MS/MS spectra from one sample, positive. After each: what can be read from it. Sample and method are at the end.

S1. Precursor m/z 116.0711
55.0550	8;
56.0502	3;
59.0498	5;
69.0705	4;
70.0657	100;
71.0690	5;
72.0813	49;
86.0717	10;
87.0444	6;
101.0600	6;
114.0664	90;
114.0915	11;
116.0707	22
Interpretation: Likely formula C5H9NO2 ([M+H]+, ion C5H10NO2+). Class: Carboxylic acids and derivatives. Confidence 0.95. Retention time: 1.5 min.
Fragment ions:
  55.0550 C4H7+
  59.0498 C3H7O+
  70.0657 C4H8N+
  72.0813 C4H10N+
  87.0444 C4H7O2+
  116.0707 C5H10NO2+ (precursor)
Chance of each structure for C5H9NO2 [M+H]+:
  Proline, O=C(O)C1CCCN1 (33%)
  2-imino-3-methylbutanoic acid, CC(C)C(=N)C(=O)O (4%)
  2-(prop-1-enylamino)acetic acid, CC=CNCC(=O)O (3%)
  not listed (60%)

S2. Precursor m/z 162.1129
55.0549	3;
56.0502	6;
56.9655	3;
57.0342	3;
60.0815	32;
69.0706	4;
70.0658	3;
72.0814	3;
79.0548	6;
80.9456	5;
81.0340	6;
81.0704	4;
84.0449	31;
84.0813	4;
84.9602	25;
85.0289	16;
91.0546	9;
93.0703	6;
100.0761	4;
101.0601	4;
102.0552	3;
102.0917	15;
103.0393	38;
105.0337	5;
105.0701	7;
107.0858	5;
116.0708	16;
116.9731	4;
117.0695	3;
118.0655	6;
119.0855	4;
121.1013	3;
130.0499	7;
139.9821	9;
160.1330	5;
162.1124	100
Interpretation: Ion formula C7H16NO3+; adduct and structure open. Confidence 0.94. Retention time: 1.0 min.
Fragment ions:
  55.0549 C4H7+
  56.0502 C3H6N+
  57.0342 C3H5O+
  60.0815 C3H10N+
  69.0706 C5H9+
  70.0658 C4H8N+
  72.0814 C4H10N+
  79.0548 C6H7+
  81.0340 C5H5O+
  81.0704 C6H9+
  84.0449 C4H6NO+
  84.0813 C5H10N+
  85.0289 C4H5O2+
  91.0546 C7H7+
  100.0761 C5H10NO+
  101.0601 C5H9O2+
  102.0552 C4H8NO2+
  102.0917 C5H12NO+
  103.0393 C4H7O3+
  116.0708 C5H10NO2+
  162.1124 C7H16NO3+ (precursor)

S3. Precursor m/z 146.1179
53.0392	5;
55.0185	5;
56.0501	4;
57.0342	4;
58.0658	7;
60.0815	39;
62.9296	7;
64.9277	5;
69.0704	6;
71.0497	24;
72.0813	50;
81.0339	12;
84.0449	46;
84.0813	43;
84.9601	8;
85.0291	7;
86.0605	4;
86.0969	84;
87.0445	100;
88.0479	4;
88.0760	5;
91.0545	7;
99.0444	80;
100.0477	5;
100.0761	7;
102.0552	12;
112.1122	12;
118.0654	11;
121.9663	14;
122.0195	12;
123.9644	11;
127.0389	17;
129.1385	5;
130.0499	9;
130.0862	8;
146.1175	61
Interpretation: Ion formula C7H16NO2+; adduct and structure open. Confidence 1.00. Retention time: 1.5 min.
Fragment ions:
  53.0392 C4H5+
  55.0185 C3H3O+
  56.0501 C3H6N+
  57.0342 C3H5O+
  58.0658 C3H8N+
  60.0815 C3H10N+
  69.0704 C5H9+
  71.0497 C4H7O+
  72.0813 C4H10N+
  84.0449 C4H6NO+
  84.0813 C5H10N+
  86.0605 C4H8NO+
  86.0969 C5H12N+
  87.0445 C4H7O2+
  88.0760 C4H10NO+
  100.0761 C5H10NO+
  102.0552 C4H8NO2+
  130.0862 C6H12NO2+
  146.1175 C7H16NO2+ (precursor)

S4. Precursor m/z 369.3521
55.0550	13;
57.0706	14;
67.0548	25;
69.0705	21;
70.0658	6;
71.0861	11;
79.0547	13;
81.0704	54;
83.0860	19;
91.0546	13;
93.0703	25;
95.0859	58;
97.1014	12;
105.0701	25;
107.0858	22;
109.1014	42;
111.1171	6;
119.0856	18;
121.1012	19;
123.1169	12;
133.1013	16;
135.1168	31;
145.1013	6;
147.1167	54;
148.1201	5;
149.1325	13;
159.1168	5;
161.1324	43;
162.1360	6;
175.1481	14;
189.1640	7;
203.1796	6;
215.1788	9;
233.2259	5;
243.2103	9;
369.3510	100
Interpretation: The ion is best explained as C27H45+. Retention time: 1.5 min.
Fragment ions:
  55.0550 C4H7+
  57.0706 C4H9+
  67.0548 C5H7+
  69.0705 C5H9+
  71.0861 C5H11+
  79.0547 C6H7+
  81.0704 C6H9+
  83.0860 C6H11+
  91.0546 C7H7+
  93.0703 C7H9+
  95.0859 C7H11+
  97.1014 C7H13+
  105.0701 C8H9+
  107.0858 C8H11+
  109.1014 C8H13+
  111.1171 C8H15+
  119.0856 C9H11+
  121.1012 C9H13+
  123.1169 C9H15+
  133.1013 C10H13+
  135.1168 C10H15+
  145.1013 C11H13+
  147.1167 C11H15+
  149.1325 C11H17+
  159.1168 C12H15+
  161.1324 C12H17+
  175.1481 C13H19+
  189.1640 C14H21+
  203.1796 C15H23+
  233.2259 C17H29+
  243.2103 C18H27+
  369.3510 C27H45+ (precursor)

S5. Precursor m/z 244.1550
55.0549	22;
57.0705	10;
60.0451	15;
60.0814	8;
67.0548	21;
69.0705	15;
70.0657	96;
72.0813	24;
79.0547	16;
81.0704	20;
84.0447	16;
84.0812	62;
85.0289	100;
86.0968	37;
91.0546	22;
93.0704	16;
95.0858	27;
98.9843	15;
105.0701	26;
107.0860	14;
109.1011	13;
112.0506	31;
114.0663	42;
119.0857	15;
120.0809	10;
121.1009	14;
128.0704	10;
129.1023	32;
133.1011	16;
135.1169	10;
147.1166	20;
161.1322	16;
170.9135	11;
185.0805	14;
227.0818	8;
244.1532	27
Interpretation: Level 3: CAR 5:1 | C12H21NO4 | [M+H]+. The chain is known only by its carbons and double bonds. Retention time: 1.4 min.
Fragment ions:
  55.0549 C4H7+
  57.0705 C4H9+
  60.0451 C2H6NO+
  60.0814 C3H10N+
  67.0548 C5H7+
  69.0705 C5H9+
  70.0657 C4H8N+
  72.0813 C4H10N+
  79.0547 C6H7+
  81.0704 C6H9+
  84.0447 C4H6NO+
  84.0812 C5H10N+
  85.0289 C4H5O2+
  86.0968 C5H12N+
  91.0546 C7H7+
  93.0704 C7H9+
  95.0858 C7H11+
  105.0701 C8H9+
  107.0860 C8H11+
  109.1011 C8H13+
  119.0857 C9H11+
  120.0809 C8H10N+
  121.1009 C9H13+
  128.0704 C6H10NO2+
  133.1011 C10H13+
  135.1169 C10H15+
  147.1166 C11H15+
  185.0805 C9H13O4+
  244.1532 C12H22NO4+ (precursor)

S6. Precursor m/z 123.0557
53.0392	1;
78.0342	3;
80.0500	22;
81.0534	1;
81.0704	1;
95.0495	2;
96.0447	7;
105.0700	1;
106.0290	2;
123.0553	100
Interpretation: Putatively Nicotinamide (C6H6N2O, [M+H]+): NC(=O)c1cccnc1. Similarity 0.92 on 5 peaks. Retention time: 1.2 min.
Fragment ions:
  53.0392 C4H5+
  78.0342 C5H4N+
  80.0500 C5H6N+
  96.0447 C5H6NO+
  106.0290 C6H4NO+
  123.0553 C6H7N2O+ (precursor)

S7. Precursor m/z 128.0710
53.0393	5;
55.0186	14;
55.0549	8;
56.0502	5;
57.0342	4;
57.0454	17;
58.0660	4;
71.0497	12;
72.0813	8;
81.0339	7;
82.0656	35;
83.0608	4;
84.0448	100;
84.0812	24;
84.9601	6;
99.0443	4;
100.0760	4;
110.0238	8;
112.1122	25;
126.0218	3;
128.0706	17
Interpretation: Ion formula C6H10NO2+; adduct and structure open. Confidence 1.00. Retention time: 1.2 min.
Fragment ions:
  53.0393 C4H5+
  55.0186 C3H3O+
  55.0549 C4H7+
  56.0502 C3H6N+
  58.0660 C3H8N+
  71.0497 C4H7O+
  72.0813 C4H10N+
  81.0339 C5H5O+
  82.0656 C5H8N+
  84.0448 C4H6NO+
  84.0812 C5H10N+
  99.0443 C5H7O2+
  128.0706 C6H10NO2+ (precursor)

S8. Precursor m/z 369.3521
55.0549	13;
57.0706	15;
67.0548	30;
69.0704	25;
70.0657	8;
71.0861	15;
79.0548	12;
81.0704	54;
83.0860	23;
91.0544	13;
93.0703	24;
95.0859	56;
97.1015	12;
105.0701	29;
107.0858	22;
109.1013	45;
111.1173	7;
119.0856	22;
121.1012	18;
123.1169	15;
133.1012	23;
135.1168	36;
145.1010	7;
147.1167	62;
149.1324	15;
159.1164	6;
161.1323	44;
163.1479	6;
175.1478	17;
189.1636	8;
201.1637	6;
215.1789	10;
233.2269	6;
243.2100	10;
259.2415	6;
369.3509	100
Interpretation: The ion is best explained as C27H45+. Retention time: 1.3 min.
Fragment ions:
  55.0549 C4H7+
  57.0706 C4H9+
  67.0548 C5H7+
  69.0704 C5H9+
  71.0861 C5H11+
  79.0548 C6H7+
  81.0704 C6H9+
  83.0860 C6H11+
  91.0544 C7H7+
  93.0703 C7H9+
  95.0859 C7H11+
  97.1015 C7H13+
  105.0701 C8H9+
  107.0858 C8H11+
  109.1013 C8H13+
  111.1173 C8H15+
  119.0856 C9H11+
  121.1012 C9H13+
  123.1169 C9H15+
  133.1012 C10H13+
  135.1168 C10H15+
  145.1010 C11H13+
  147.1167 C11H15+
  149.1324 C11H17+
  159.1164 C12H15+
  161.1323 C12H17+
  163.1479 C12H19+
  175.1478 C13H19+
  189.1636 C14H21+
  201.1637 C15H21+
  233.2269 C17H29+
  259.2415 C19H31+
  369.3509 C27H45+ (precursor)

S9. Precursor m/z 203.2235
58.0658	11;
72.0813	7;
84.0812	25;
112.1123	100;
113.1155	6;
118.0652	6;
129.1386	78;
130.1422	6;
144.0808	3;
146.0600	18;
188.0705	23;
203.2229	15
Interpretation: [M+H]+, C10H26N4, NCCCNCCCCNCCCN, Spermine [level 2]. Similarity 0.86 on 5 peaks. Retention time: 1.5 min.
Fragment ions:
  58.0658 C3H8N+
  72.0813 C4H10N+
  84.0812 C5H10N+
  129.1386 C7H17N2+
  203.2229 C10H27N4+ (precursor)

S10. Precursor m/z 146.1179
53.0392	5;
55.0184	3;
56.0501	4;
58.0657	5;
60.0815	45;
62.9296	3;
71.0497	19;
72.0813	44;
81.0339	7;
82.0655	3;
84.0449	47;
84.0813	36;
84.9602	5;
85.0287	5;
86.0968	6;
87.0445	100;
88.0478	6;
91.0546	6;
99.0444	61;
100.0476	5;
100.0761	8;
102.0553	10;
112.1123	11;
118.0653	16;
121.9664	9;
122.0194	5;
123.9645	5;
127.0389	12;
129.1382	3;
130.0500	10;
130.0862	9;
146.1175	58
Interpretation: Ion formula C7H16NO2+; adduct and structure open. Confidence 1.00. Retention time: 1.2 min.
Fragment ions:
  53.0392 C4H5+
  58.0657 C3H8N+
  60.0815 C3H10N+
  71.0497 C4H7O+
  72.0813 C4H10N+
  84.0449 C4H6NO+
  84.0813 C5H10N+
  86.0968 C5H12N+
  87.0445 C4H7O2+
  100.0761 C5H10NO+
  102.0553 C4H8NO2+
  130.0862 C6H12NO2+
  146.1175 C7H16NO2+ (precursor)

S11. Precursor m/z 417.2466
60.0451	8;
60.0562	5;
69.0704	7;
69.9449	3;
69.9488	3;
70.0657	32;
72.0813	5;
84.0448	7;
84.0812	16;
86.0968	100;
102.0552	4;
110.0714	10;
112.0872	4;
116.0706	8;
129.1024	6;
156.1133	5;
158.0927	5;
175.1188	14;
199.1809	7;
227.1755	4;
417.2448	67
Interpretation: Likely formula C17H32N6O6 ([M+H]+, ion C17H33N6O6+). Confidence 0.97. Retention time: 1.2 min.
Fragment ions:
  60.0451 C2H6NO+
  69.0704 C5H9+
  70.0657 C4H8N+
  72.0813 C4H10N+
  84.0448 C4H6NO+
  84.0812 C5H10N+
  86.0968 C5H12N+
  102.0552 C4H8NO2+
  110.0714 C5H8N3+
  116.0706 C5H10NO2+
  129.1024 C6H13N2O+
  156.1133 C7H14N3O+
  158.0927 C6H12N3O2+
  175.1188 C6H15N4O2+
  199.1809 C11H23N2O+
  227.1755 C12H23N2O2+
  417.2448 C17H33N6O6+ (precursor)

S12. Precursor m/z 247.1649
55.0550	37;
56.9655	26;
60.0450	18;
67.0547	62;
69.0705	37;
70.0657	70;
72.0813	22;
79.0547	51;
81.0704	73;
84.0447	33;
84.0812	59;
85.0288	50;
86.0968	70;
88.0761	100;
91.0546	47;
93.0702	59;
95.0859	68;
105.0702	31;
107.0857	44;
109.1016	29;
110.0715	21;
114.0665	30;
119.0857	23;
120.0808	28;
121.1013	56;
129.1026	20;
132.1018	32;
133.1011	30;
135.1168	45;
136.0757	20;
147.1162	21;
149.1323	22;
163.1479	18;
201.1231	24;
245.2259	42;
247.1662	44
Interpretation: Ion formula C11H23N2O4+; adduct and structure open. This ion alone may not settle the call. Confidence 0.98. Retention time: 1.5 min.
Fragment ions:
  55.0550 C4H7+
  60.0450 C2H6NO+
  67.0547 C5H7+
  69.0705 C5H9+
  70.0657 C4H8N+
  72.0813 C4H10N+
  79.0547 C6H7+
  81.0704 C6H9+
  84.0447 C4H6NO+
  84.0812 C5H10N+
  85.0288 C4H5O2+
  86.0968 C5H12N+
  88.0761 C4H10NO+
  91.0546 C7H7+
  93.0702 C7H9+
  95.0859 C7H11+
  105.0702 C8H9+
  107.0857 C8H11+
  109.1016 C8H13+
  119.0857 C9H11+
  120.0808 C8H10N+
  121.1013 C9H13+
  129.1026 C6H13N2O+
  132.1018 C6H14NO2+
  133.1011 C10H13+
  135.1168 C10H15+
  136.0757 C8H10NO+
  201.1231 C9H17N2O3+
  247.1662 C11H23N2O4+ (precursor)

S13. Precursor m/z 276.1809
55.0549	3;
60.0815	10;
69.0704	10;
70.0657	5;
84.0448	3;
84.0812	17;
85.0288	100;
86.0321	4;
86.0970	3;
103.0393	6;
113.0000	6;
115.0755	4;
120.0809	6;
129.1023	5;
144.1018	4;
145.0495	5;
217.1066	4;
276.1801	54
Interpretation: [M+H]+ of CAR 6:0;O, C13H25NO5 (rule-based lipid annotation). The places of the oxygens and of any double bond are not determined. Retention time: 1.5 min.
Fragment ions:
  60.0815 C3H10N+
  69.0704 C5H9+
  70.0657 C4H8N+
  84.0812 C5H10N+
  85.0288 C4H5O2+
  103.0393 C4H7O3+
  115.0755 C6H11O2+
  120.0809 C8H10N+
  145.0495 C6H9O4+
  276.1801 C13H26NO5+ (precursor)

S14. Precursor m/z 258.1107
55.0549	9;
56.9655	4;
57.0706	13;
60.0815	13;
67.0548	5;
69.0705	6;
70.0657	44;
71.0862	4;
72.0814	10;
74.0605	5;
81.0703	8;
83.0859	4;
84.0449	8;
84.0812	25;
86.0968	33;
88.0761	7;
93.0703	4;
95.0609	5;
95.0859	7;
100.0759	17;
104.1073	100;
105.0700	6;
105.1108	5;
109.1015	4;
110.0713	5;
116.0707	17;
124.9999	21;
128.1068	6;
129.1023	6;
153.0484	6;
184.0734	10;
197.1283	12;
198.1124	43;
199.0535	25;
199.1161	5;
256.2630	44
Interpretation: Ion formula C8H21NO6P+; adduct and structure open. Confidence 0.92. Retention time: 1.0 min.
Fragment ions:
  55.0549 C4H7+
  57.0706 C4H9+
  60.0815 C3H10N+
  67.0548 C5H7+
  69.0705 C5H9+
  70.0657 C4H8N+
  71.0862 C5H11+
  72.0814 C4H10N+
  74.0605 C3H8NO+
  81.0703 C6H9+
  83.0859 C6H11+
  84.0449 C4H6NO+
  84.0812 C5H10N+
  86.0968 C5H12N+
  88.0761 C4H10NO+
  93.0703 C7H9+
  95.0859 C7H11+
  100.0759 C5H10NO+
  104.1073 C5H14NO+
  105.0700 C8H9+
  116.0707 C5H10NO2+
  124.9999 C2H6O4P+
  128.1068 C7H14NO+
  184.0734 C5H15NO4P+

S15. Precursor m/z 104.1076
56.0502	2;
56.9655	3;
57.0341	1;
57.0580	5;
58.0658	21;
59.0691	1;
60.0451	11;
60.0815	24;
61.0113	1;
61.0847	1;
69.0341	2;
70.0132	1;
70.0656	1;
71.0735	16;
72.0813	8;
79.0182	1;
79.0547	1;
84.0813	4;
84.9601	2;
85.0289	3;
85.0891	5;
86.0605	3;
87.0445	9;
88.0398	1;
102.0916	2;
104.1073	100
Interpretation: Ion formula C5H14NO+; adduct and structure open. Confidence 0.92. Retention time: 1.5 min.
Fragment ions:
  56.0502 C3H6N+
  58.0658 C3H8N+
  60.0451 C2H6NO+
  60.0815 C3H10N+
  70.0656 C4H8N+
  72.0813 C4H10N+
  104.1073 C5H14NO+ (precursor)

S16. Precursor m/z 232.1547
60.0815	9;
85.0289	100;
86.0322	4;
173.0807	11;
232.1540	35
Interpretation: CAR 4:0, C11H21NO4, [M+H]+ (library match). Retention time: 1.1 min.
Fragment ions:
  60.0815 C3H10N+
  85.0289 C4H5O2+
  173.0807 C8H13O4+
  232.1540 C11H22NO4+ (precursor)

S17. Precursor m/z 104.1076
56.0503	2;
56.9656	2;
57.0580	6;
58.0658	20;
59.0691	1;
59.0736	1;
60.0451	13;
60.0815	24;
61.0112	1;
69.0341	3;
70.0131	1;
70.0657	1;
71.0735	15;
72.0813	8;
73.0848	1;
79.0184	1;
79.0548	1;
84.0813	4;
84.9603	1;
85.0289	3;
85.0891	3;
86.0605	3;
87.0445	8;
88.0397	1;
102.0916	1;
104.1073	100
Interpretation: Ion formula C5H14NO+; adduct and structure open. Confidence 0.92. Retention time: 1.3 min.
Fragment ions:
  56.0503 C3H6N+
  58.0658 C3H8N+
  60.0451 C2H6NO+
  60.0815 C3H10N+
  70.0657 C4H8N+
  72.0813 C4H10N+
  104.1073 C5H14NO+ (precursor)

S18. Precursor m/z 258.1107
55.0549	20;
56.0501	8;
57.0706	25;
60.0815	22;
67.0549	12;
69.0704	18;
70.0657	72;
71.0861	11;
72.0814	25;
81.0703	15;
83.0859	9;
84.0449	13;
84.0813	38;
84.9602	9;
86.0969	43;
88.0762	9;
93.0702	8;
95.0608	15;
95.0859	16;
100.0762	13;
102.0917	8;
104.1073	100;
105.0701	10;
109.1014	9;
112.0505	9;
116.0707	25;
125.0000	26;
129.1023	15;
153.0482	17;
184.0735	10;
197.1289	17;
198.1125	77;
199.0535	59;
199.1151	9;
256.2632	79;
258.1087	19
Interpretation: Ion formula C8H21NO6P+; adduct and structure open. Confidence 0.92. Retention time: 1.2 min.
Fragment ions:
  55.0549 C4H7+
  56.0501 C3H6N+
  57.0706 C4H9+
  60.0815 C3H10N+
  67.0549 C5H7+
  69.0704 C5H9+
  70.0657 C4H8N+
  71.0861 C5H11+
  72.0814 C4H10N+
  81.0703 C6H9+
  83.0859 C6H11+
  84.0449 C4H6NO+
  84.0813 C5H10N+
  86.0969 C5H12N+
  88.0762 C4H10NO+
  93.0702 C7H9+
  95.0859 C7H11+
  100.0762 C5H10NO+
  102.0917 C5H12NO+
  104.1073 C5H14NO+
  105.0701 C8H9+
  109.1014 C8H13+
  116.0707 C5H10NO2+
  125.0000 C2H6O4P+
  184.0735 C5H15NO4P+
  258.1087 C8H21NO6P+ (precursor)

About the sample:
Sample origin: Mus musculus
Mass spectrometer: Q Exactive Plus
Study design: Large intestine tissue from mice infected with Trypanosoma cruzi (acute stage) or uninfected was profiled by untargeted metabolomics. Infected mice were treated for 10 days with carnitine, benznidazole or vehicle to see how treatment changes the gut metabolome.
Treatment: carnitine
Material: large intestine tissue
Intestine segment position: C
Time: 10 days of treatment
Health: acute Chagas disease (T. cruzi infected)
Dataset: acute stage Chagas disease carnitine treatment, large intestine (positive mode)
